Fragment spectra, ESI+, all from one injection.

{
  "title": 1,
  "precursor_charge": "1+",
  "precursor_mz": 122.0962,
  "peaks": [[53.0367, 6], [79.0543, 31, "C6H7+ (loss of C2H5N)"], [79.0964, 2], [81.0564, 12], [81.0696, 17, "C6H9+ (loss of C2H3N)"], [81.1026, 1], [106.0659, 24], [106.1054, 1], [107.0728, 24, "C7H9N+•"], [107.1290, 1], [122.0963, 100, "precursor"]]
}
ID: Ion formula C8H12N+; adduct and structure open. Likely class: Pyridines and derivatives. Estimated probability 1.00. Retention time: 16.8 min.

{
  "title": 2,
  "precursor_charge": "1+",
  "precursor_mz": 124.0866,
  "peaks": [[42.0336, 21, "C2H4N+ (loss of C4H6N2)"], [42.0655, 1], [82.8775, 1], [83.0602, 2, "C4H7N2+ (loss of C2H3N)"], [107.0605, 12, "C6H7N2+ (loss of NH3)"], [107.1003, 1], [124.0869, 100, "precursor"]]
}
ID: Ion formula C6H10N3+; adduct and structure open. Estimated probability 1.00. Retention time: 16.8 min.

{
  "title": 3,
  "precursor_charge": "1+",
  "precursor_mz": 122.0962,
  "peaks": [[53.0374, 5], [79.0540, 14, "C6H7+ (loss of C2H5N)"], [81.0694, 14, "C6H9+ (loss of C2H3N)"], [106.0645, 15, "C7H8N+ (loss of CH4)"], [107.0722, 12, "C7H9N+•"], [122.0959, 100, "precursor"]]
}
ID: Ion formula C8H12N+; adduct and structure open. Estimated probability 1.00. Retention time: 16.9 min.

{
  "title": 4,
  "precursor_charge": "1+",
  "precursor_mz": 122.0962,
  "peaks": [[41.0384, 3], [53.0375, 30, "C4H5+ (loss of C4H7N)"], [77.0387, 100, "C6H5+ (loss of C2H7N)"], [77.0815, 3], [79.0543, 39, "C6H7+ (loss of C2H5N)"], [79.0953, 1], [106.0664, 27]]
}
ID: Ion formula C8H12N+; adduct and structure open. Estimated probability 1.00. Retention time: 16.9 min.

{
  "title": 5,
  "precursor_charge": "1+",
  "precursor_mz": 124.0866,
  "peaks": [[42.0331, 100, "C2H4N+ (loss of C4H6N2)"], [66.0340, 5, "C4H4N+ (loss of C2H6N2)"], [81.0621, 6], [83.0599, 35, "C4H7N2+ (loss of C2H3N)"], [124.0861, 62, "precursor"]]
}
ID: Ion formula C6H10N3+; adduct and structure open. Estimated probability 0.98. Retention time: 16.9 min.

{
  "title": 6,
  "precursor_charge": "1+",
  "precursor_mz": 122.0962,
  "peaks": [[41.0384, 9, "C3H5+ (loss of C5H7N)"], [53.0382, 6, "C4H5+ (loss of C4H7N)"], [55.0540, 3, "C4H7+ (loss of C4H5N)"], [77.0376, 8, "C6H5+ (loss of C2H7N)"], [79.0541, 32, "C6H7+ (loss of C2H5N)"], [79.0796, 1], [106.0661, 10], [107.0722, 16, "C7H9N+•"], [122.0962, 100, "precursor"]]
}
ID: Likely formula C8H11N ([M+H]+, ion C8H12N+). Estimated probability 0.97. Retention time: 16.9 min.
Candidates for C8H11N [M+H]+, with the chance of each: 0.48 2,4,6-Trimethylpyridine, Cc1cc(C)nc(C)c1 | 0.06 2,3,6-trimethylpyridine, Cc1ccc(C)c(C)n1 | 0.46 none of these

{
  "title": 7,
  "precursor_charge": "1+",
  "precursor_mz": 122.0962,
  "peaks": [[40.9784, 9], [40.9853, 3], [42.0332, 34, "C2H4N+ (loss of C6H8)"], [42.0564, 2], [51.0224, 50, "C4H3+ (loss of C4H9N)"], [51.0501, 1], [53.0381, 27, "C4H5+ (loss of C4H7N)"], [53.0720, 3], [67.0408, 36], [77.0377, 100, "C6H5+ (loss of C2H7N)"], [77.0719, 3], [77.0933, 4], [79.0539, 41, "C6H7+ (loss of C2H5N)"], [81.0695, 20, "C6H9+ (loss of C2H3N)"], [94.0662, 5], [106.0668, 21], [120.0793, 54], [120.1190, 2]]
}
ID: Likely formula C8H11N ([M+H]+, ion C8H12N+). Estimated probability 0.95. Retention time: 16.9 min.

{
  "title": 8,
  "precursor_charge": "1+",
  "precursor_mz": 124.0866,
  "peaks": [[42.0331, 100, "C2H4N+ (loss of C4H6N2)"], [42.0566, 1], [54.0327, 14, "C3H4N+ (loss of C3H6N2)"], [66.0330, 10, "C4H4N+ (loss of C2H6N2)"], [82.0653, 17, "C5H8N+ (loss of CH2N2)"], [83.0600, 71, "C4H7N2+ (loss of C2H3N)"], [83.0939, 2], [107.0610, 8, "C6H7N2+ (loss of NH3)"], [124.0867, 39, "precursor"]]
}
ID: Ion formula C6H10N3+; adduct and structure open. Estimated probability 0.98. Retention time: 16.9 min.

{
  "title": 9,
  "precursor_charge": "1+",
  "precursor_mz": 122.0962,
  "peaks": [[53.0377, 10, "C4H5+ (loss of C4H7N)"], [77.0389, 1], [79.0545, 38, "C6H7+ (loss of C2H5N)"], [81.0701, 11, "C6H9+ (loss of C2H3N)"], [103.0517, 6], [106.0630, 10], [107.0723, 7, "C7H9N+•"], [107.0989, 1], [120.0801, 2], [122.0962, 100, "precursor"]]
}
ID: Likely formula C8H11N ([M+H]+, ion C8H12N+). Estimated probability 0.98. Retention time: 16.9 min.
Candidates for C8H11N [M+H]+, with the chance of each: 0.48 2,4,6-Trimethylpyridine, Cc1cc(C)nc(C)c1 | 0.06 2,3,6-trimethylpyridine, Cc1ccc(C)c(C)n1 | 0.46 none of these

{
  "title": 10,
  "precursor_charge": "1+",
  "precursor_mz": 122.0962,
  "peaks": [[40.0307, 20], [51.0213, 95], [65.0359, 31], [67.0408, 29], [67.0624, 3], [77.0383, 75, "C6H5+ (loss of C2H7N)"], [77.0781, 2], [79.0535, 74, "C6H7+ (loss of C2H5N)"], [79.0995, 2], [80.0492, 40, "C5H6N+ (loss of C3H6)"], [94.0729, 6], [105.0692, 48, "C8H9+ (loss of NH3)"], [105.0819, 14], [106.0649, 100, "C7H8N+ (loss of CH4)"], [106.1192, 5]]
}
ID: Likely formula C8H11N ([M+H]+, ion C8H12N+). Estimated probability 1.00. Retention time: 16.9 min.
Candidates for C8H11N [M+H]+, with the chance of each: 0.30 3,4-Dimethylaniline, Cc1ccc(N)cc1C | 0.07 3,5-Xylidine, Cc1cc(C)cc(N)c1 | 0.05 2,3-Xylidine, Cc1cccc(N)c1C | 0.05 2,6-Xylidine, Cc1cccc(C)c1N | 0.05 2,4-Dimethylaniline, Cc1ccc(N)c(C)c1 | 0.48 none of these

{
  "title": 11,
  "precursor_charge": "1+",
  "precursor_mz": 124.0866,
  "peaks": [[42.0333, 100, "C2H4N+ (loss of C4H6N2)"], [83.0599, 60, "C4H7N2+ (loss of C2H3N)"], [83.0919, 1], [83.1074, 1], [107.0616, 9], [124.0867, 53, "precursor"]]
}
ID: Ion formula C6H10N3+; adduct and structure open. Estimated probability 1.00. Retention time: 17.0 min.

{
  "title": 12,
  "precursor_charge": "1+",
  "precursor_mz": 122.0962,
  "peaks": [[53.0376, 11, "C4H5+ (loss of C4H7N)"], [65.0383, 1, "C5H5+ (loss of C3H7N)"], [79.0536, 23, "C6H7+ (loss of C2H5N)"], [82.0657, 7, "C5H8N+ (loss of C3H4)"], [82.0825, 1], [93.0566, 5, "C6H7N+•"], [105.0694, 8, "C8H9+ (loss of NH3)"], [105.0834, 2], [120.0811, 1], [122.0965, 100, "precursor"]]
}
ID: Likely formula C8H11N ([M+H]+, ion C8H12N+). Estimated probability 0.93. Retention time: 17.0 min.
Candidates for C8H11N [M+H]+, with the chance of each: 0.15 octa-4,6-dienenitrile, CC=CC=CCCC#N | 0.04 2,6-Xylidine, Cc1cccc(C)c1N | 0.81 none of these

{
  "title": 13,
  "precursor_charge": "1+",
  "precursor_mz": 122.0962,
  "peaks": [[45.9162, 2], [53.0385, 27, "C4H5+ (loss of C4H7N)"], [65.0374, 9], [79.0546, 61, "C6H7+ (loss of C2H5N)"], [81.0711, 13], [103.0536, 8], [106.0658, 9, "C7H8N+ (loss of CH4)"], [107.0716, 16], [120.0811, 2], [122.0962, 100, "precursor"]]
}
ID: Likely formula C8H11N ([M+H]+, ion C8H12N+). Likely class: Pyridines and derivatives. Estimated probability 0.96. Retention time: 17.0 min.
Candidates for C8H11N [M+H]+, with the chance of each: 0.48 2,4,6-Trimethylpyridine, Cc1cc(C)nc(C)c1 | 0.06 2,3,6-trimethylpyridine, Cc1ccc(C)c(C)n1 | 0.46 none of these

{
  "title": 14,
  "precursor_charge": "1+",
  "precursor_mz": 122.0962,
  "peaks": [[41.0366, 24], [51.0229, 7, "C4H3+ (loss of C4H9N)"], [53.0372, 11], [55.0535, 14, "C4H7+ (loss of C4H5N)"], [66.0335, 21, "C4H4N+ (loss of C4H8)"], [67.0428, 15], [77.0381, 100, "C6H5+ (loss of C2H7N)"], [77.0820, 4], [77.0984, 7], [78.0336, 29, "C5H4N+ (loss of C3H8)"], [79.0545, 13, "C6H7+ (loss of C2H5N)"], [80.0494, 16, "C5H6N+ (loss of C3H6)"], [92.0497, 18, "C6H6N+ (loss of C2H6)"], [94.0650, 14, "C6H8N+ (loss of C2H4)"], [104.0497, 18], [106.0644, 36, "C7H8N+ (loss of CH4)"], [118.0640, 9], [120.0811, 3]]
}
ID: Likely formula C8H11N ([M+H]+, ion C8H12N+). Estimated probability 0.93. Retention time: 17.0 min.
Candidates for C8H11N [M+H]+, with the chance of each: 0.15 2,4,6-Trimethylpyridine, Cc1cc(C)nc(C)c1 | 0.09 2,3,5-Trimethylpyridine, Cc1cnc(C)c(C)c1 | 0.09 2,3,6-trimethylpyridine, Cc1ccc(C)c(C)n1 | 0.03 2,4,5-trimethylpyridine, Cc1cc(C)c(C)cn1 | 0.64 none of these

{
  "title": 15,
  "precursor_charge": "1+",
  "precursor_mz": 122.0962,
  "peaks": [[53.0391, 5, "C4H5+ (loss of C4H7N)"], [65.0384, 8, "C5H5+ (loss of C3H7N)"], [67.0543, 5, "C5H7+ (loss of C3H5N)"], [77.0377, 19, "C6H5+ (loss of C2H7N)"], [77.0626, 1], [77.0842, 1], [79.0538, 40, "C6H7+ (loss of C2H5N)"], [81.0686, 15], [94.0740, 2], [95.0842, 3], [106.0640, 9, "C7H8N+ (loss of CH4)"], [106.1191, 1], [107.0728, 24, "C7H9N+•"], [122.0963, 100, "precursor"]]
}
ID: Ion formula C8H12N+; adduct and structure open. Estimated probability 1.00. Retention time: 17.0 min.

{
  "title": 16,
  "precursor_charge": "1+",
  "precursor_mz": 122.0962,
  "peaks": [[41.0379, 18, "C3H5+ (loss of C5H7N)"], [51.0231, 31, "C4H3+ (loss of C4H9N)"], [53.0385, 28, "C4H5+ (loss of C4H7N)"], [53.0668, 2], [65.0381, 6, "C5H5+ (loss of C3H7N)"], [66.0457, 13], [66.0621, 2], [77.0383, 45, "C6H5+ (loss of C2H7N)"], [78.0336, 11, "C5H4N+ (loss of C3H8)"], [79.0535, 9, "C6H7+ (loss of C2H5N)"], [80.0493, 16, "C5H6N+ (loss of C3H6)"], [81.0575, 10], [81.0896, 1], [106.0639, 100, "C7H8N+ (loss of CH4)"], [107.0720, 34, "C7H9N+•"], [107.1289, 1], [122.0963, 2, "precursor"]]
}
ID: Likely formula C8H11N ([M+H]+, ion C8H12N+). Estimated probability 0.97. Retention time: 17.0 min.
Candidates for C8H11N [M+H]+, with the chance of each: 0.28 2,4,6-Trimethylpyridine, Cc1cc(C)nc(C)c1 | 0.06 2,3,6-trimethylpyridine, Cc1ccc(C)c(C)n1 | 0.04 2,3,5-Trimethylpyridine, Cc1cnc(C)c(C)c1 | 0.62 none of these

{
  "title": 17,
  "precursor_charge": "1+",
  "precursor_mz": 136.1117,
  "peaks": [[107.0683, 10], [120.0810, 4, "C8H10N+ (loss of CH4)"], [121.0883, 77, "C8H11N+•"], [121.1474, 2], [136.1124, 100, "precursor"]]
}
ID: Ion formula C9H14N+; adduct and structure open. Estimated probability 1.00. Retention time: 17.1 min.

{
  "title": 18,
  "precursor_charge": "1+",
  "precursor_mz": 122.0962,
  "peaks": [[41.0389, 4, "C3H5+ (loss of C5H7N)"], [53.0376, 10, "C4H5+ (loss of C4H7N)"], [65.0384, 8, "C5H5+ (loss of C3H7N)"], [68.0488, 5, "C4H6N+ (loss of C4H6)"], [77.0380, 12, "C6H5+ (loss of C2H7N)"], [79.0542, 35, "C6H7+ (loss of C2H5N)"], [81.0678, 4], [82.0633, 2], [106.0636, 6], [107.0732, 9, "C7H9N+•"], [107.0933, 1], [109.9257, 1], [120.0811, 1], [122.0964, 100, "precursor"]]
}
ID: Likely formula C8H11N ([M+H]+, ion C8H12N+). Estimated probability 0.97. Retention time: 17.1 min.
Candidates for C8H11N [M+H]+, with the chance of each: 0.48 2,4,6-Trimethylpyridine, Cc1cc(C)nc(C)c1 | 0.06 2,3,6-trimethylpyridine, Cc1ccc(C)c(C)n1 | 0.46 none of these

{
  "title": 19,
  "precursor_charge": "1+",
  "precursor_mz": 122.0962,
  "peaks": [[41.0247, 40], [41.0383, 41, "C3H5+ (loss of C5H7N)"], [51.0230, 65, "C4H3+ (loss of C4H9N)"], [53.0382, 38, "C4H5+ (loss of C4H7N)"], [55.0540, 32, "C4H7+ (loss of C4H5N)"], [65.0388, 69, "C5H5+ (loss of C3H7N)"], [65.0596, 5], [77.0382, 95, "C6H5+ (loss of C2H7N)"], [79.0542, 78, "C6H7+ (loss of C2H5N)"], [80.0490, 15, "C5H6N+ (loss of C3H6)"], [91.0417, 8], [92.0859, 5], [105.8934, 6], [106.0650, 100, "C7H8N+ (loss of CH4)"], [106.1120, 4], [107.0719, 65, "C7H9N+•"], [107.0933, 5], [120.0812, 59]]
}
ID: Likely formula C8H11N ([M+H]+, ion C8H12N+). Estimated probability 0.97. Retention time: 17.1 min.
Candidates for C8H11N [M+H]+, with the chance of each: 0.28 2,4,6-Trimethylpyridine, Cc1cc(C)nc(C)c1 | 0.06 2,3,6-trimethylpyridine, Cc1ccc(C)c(C)n1 | 0.04 2,3,5-Trimethylpyridine, Cc1cnc(C)c(C)c1 | 0.62 none of these

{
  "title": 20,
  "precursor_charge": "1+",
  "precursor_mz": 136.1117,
  "peaks": [[81.0736, 1], [121.0876, 92, "C8H11N+•"], [121.1400, 1], [122.8729, 4], [136.1125, 100, "precursor"]]
}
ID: Ion formula C9H14N+; adduct and structure open. Estimated probability 1.00. Retention time: 17.1 min.

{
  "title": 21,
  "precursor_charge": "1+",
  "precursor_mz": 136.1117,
  "peaks": [[41.0384, 10, "C3H5+ (loss of C6H9N)"], [42.0323, 9], [77.0385, 26, "C6H5+ (loss of C3H9N)"], [79.0542, 100, "C6H7+ (loss of C3H7N)"], [79.0881, 2], [91.0538, 28, "C7H7+ (loss of C2H7N)"], [91.0965, 1], [93.0715, 8], [94.0633, 18], [105.0570, 18], [106.0631, 31], [120.0777, 15], [121.0882, 60, "C8H11N+•"], [121.1320, 2], [121.1462, 2]]
}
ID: Ion formula C9H14N+; adduct and structure open. Estimated probability 1.00. Retention time: 17.1 min.

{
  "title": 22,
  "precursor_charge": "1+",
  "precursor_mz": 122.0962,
  "peaks": [[53.0374, 12, "C4H5+ (loss of C4H7N)"], [56.0497, 2, "C3H6N+ (loss of C5H6)"], [68.0483, 1], [79.0382, 3], [79.0546, 18, "C6H7+ (loss of C2H5N)"], [79.0999, 2], [81.0701, 23, "C6H9+ (loss of C2H3N)"], [95.0836, 3], [106.0630, 5], [107.0719, 7, "C7H9N+•"], [120.0802, 2], [122.0962, 100, "precursor"]]
}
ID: Ion formula C8H12N+; adduct and structure open. Likely class: Pyridines and derivatives. Estimated probability 1.00. Retention time: 17.1 min.

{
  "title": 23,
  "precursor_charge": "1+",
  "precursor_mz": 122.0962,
  "peaks": [[41.0375, 11, "C3H5+ (loss of C5H7N)"], [42.0325, 54], [51.0225, 51, "C4H3+ (loss of C4H9N)"], [52.0301, 32], [53.0376, 66, "C4H5+ (loss of C4H7N)"], [65.0379, 47, "C5H5+ (loss of C3H7N)"], [66.0457, 24], [77.0386, 100, "C6H5+ (loss of C2H7N)"], [77.9022, 8], [78.0333, 68, "C5H4N+ (loss of C3H8)"], [79.0532, 82, "C6H7+ (loss of C2H5N)"], [80.0497, 41, "C5H6N+ (loss of C3H6)"], [91.0420, 14], [92.0494, 11, "C6H6N+ (loss of C2H6)"], [106.0628, 37], [107.0729, 13, "C7H9N+•"], [120.0803, 51], [120.1026, 4]]
}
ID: Ion formula C8H12N+; adduct and structure open. Estimated probability 1.00. Retention time: 17.1 min.

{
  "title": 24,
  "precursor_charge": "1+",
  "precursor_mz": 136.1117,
  "peaks": [[67.0521, 11], [67.0684, 2], [121.0881, 100, "C8H11N+•"], [121.1510, 2], [136.1121, 92, "precursor"]]
}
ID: Ion formula C9H14N+; adduct and structure open. Estimated probability 1.00. Retention time: 17.1 min.

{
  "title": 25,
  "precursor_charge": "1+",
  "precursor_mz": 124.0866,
  "peaks": [[42.0330, 100, "C2H4N+ (loss of C4H6N2)"], [42.0664, 3], [66.0336, 11, "C4H4N+ (loss of C2H6N2)"], [83.0602, 84, "C4H7N2+ (loss of C2H3N)"], [83.0857, 2], [83.1049, 1], [107.0585, 24], [124.0869, 95, "precursor"]]
}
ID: Ion formula C6H10N3+; adduct and structure open. Estimated probability 1.00. Retention time: 17.1 min.

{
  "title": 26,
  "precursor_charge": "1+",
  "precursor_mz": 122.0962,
  "peaks": [[41.0382, 17, "C3H5+ (loss of C5H7N)"], [53.0376, 53, "C4H5+ (loss of C4H7N)"], [53.0723, 2], [65.0383, 17, "C5H5+ (loss of C3H7N)"], [65.0457, 7], [66.0474, 14], [77.0385, 62, "C6H5+ (loss of C2H7N)"], [77.0693, 1], [79.0541, 100, "C6H7+ (loss of C2H5N)"], [79.0978, 1], [91.0542, 20, "C7H7+ (loss of CH5N)"], [91.0767, 2], [94.0649, 12, "C6H8N+ (loss of C2H4)"], [106.0665, 50], [106.1156, 2], [107.0731, 22, "C7H9N+•"], [120.0822, 21]]
}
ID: Ion formula C8H12N+; adduct and structure open. Likely class: Pyridines and derivatives. Estimated probability 1.00. Retention time: 17.1 min.

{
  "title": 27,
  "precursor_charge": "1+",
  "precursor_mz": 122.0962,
  "peaks": [[51.0231, 3, "C4H3+ (loss of C4H9N)"], [53.0386, 7, "C4H5+ (loss of C4H7N)"], [67.0526, 4], [79.0540, 16, "C6H7+ (loss of C2H5N)"], [94.0644, 2, "C6H8N+ (loss of C2H4)"], [94.0762, 1], [106.0647, 12, "C7H8N+ (loss of CH4)"], [107.0759, 1], [120.0816, 2], [122.0966, 100, "precursor"]]
}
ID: Likely formula C8H11N ([M+H]+, ion C8H12N+). Estimated probability 0.95. Retention time: 17.2 min.
Candidates for C8H11N [M+H]+, with the chance of each: 0.22 2,4,6-Trimethylpyridine, Cc1cc(C)nc(C)c1 | 0.06 2,3,6-trimethylpyridine, Cc1ccc(C)c(C)n1 | 0.05 2,3,5-Trimethylpyridine, Cc1cnc(C)c(C)c1 | 0.04 2,4,5-trimethylpyridine, Cc1cc(C)c(C)cn1 | 0.63 none of these

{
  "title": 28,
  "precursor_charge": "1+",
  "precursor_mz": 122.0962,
  "peaks": [[41.0383, 65, "C3H5+ (loss of C5H7N)"], [42.0339, 29, "C2H4N+ (loss of C6H8)"], [51.0230, 6, "C4H3+ (loss of C4H9N)"], [53.0397, 17], [55.0543, 23, "C4H7+ (loss of C4H5N)"], [65.0379, 32, "C5H5+ (loss of C3H7N)"], [66.0464, 30], [77.0388, 100, "C6H5+ (loss of C2H7N)"], [78.0331, 25, "C5H4N+ (loss of C3H8)"], [78.0445, 29], [78.8699, 3], [79.0537, 35, "C6H7+ (loss of C2H5N)"], [80.0490, 4], [93.0563, 6], [105.0576, 2], [106.0645, 15, "C7H8N+ (loss of CH4)"], [107.0728, 40, "C7H9N+•"], [120.0791, 41]]
}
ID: Likely formula C8H11N ([M+H]+, ion C8H12N+). Likely class: Pyridines and derivatives. Estimated probability 0.97. Retention time: 17.2 min.
Candidates for C8H11N [M+H]+, with the chance of each: 0.16 2,4,6-Trimethylpyridine, Cc1cc(C)nc(C)c1 | 0.09 2,3,5-Trimethylpyridine, Cc1cnc(C)c(C)c1 | 0.09 2,3,6-trimethylpyridine, Cc1ccc(C)c(C)n1 | 0.03 2,4,5-trimethylpyridine, Cc1cc(C)c(C)cn1 | 0.63 none of these

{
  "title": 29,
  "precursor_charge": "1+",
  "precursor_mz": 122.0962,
  "peaks": [[41.0369, 6], [42.0337, 1, "C2H4N+ (loss of C6H8)"], [53.0372, 3], [67.0531, 4, "C5H7+ (loss of C3H5N)"], [67.0687, 1], [79.0543, 15, "C6H7+ (loss of C2H5N)"], [81.0697, 9, "C6H9+ (loss of C2H3N)"], [92.0476, 2], [104.8843, 1], [105.0700, 3, "C8H9+ (loss of NH3)"], [106.0654, 10, "C7H8N+ (loss of CH4)"], [106.1373, 1], [107.0723, 3, "C7H9N+•"], [122.0964, 100, "precursor"]]
}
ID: Ion formula C8H12N+; adduct and structure open. Estimated probability 1.00. Retention time: 17.2 min.

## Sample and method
Organism or sample type: Aspergillus section Flavi
Mass spectrometer: Agilent Quadrupole Time-of-Flight LC/MS
Study design: Twenty-eight Aspergillus section Flavi species, one representative strain each, were grown on CYA agar and extracted to compare their secondary metabolite profiles. LC-MS/MS with molecular networking and in-house dereplication was used to map chemodiversity against taxonomy.
Preparation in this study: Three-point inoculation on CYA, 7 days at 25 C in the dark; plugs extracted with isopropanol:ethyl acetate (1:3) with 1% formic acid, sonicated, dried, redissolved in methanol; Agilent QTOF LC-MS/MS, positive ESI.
Material: agar culture plugs
Time: 7 days
Medium: Czapek yeast agar (CYA)
Extract: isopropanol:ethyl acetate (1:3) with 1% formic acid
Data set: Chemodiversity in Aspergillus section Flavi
